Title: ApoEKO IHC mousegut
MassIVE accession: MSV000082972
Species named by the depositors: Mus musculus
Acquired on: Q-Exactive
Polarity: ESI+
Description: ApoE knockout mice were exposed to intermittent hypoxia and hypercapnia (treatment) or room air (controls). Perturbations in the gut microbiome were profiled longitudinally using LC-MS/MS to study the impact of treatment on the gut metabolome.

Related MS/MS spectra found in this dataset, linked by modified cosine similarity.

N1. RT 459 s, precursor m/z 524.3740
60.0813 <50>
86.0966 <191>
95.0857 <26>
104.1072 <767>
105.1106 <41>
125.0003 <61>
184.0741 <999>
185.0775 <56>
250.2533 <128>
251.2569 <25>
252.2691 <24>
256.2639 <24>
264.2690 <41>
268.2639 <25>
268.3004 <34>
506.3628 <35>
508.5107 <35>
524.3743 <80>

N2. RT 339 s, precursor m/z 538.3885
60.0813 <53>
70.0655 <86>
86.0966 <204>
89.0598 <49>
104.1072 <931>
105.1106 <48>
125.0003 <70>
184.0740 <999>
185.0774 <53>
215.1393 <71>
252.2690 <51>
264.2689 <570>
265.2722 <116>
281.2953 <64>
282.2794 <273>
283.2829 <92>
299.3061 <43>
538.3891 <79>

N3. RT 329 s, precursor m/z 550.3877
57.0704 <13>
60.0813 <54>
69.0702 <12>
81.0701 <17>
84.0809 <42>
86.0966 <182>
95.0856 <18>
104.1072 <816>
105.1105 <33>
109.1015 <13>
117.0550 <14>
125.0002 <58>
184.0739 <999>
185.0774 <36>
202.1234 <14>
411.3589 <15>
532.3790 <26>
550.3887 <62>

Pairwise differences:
N3 = N1 +C2H2 (26.0137)
N2 = N1 +CH2 (14.0145)

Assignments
N3: [M+H]+ of LPC 20:1, C28H56NO7P (rule-based lipid annotation).
N1: [M+H]+ of LPC 18:0, C26H54NO7P (rule-based lipid annotation).
N2: Lipid: LPC 19:0 (C27H56NO7P, [M+H]+).
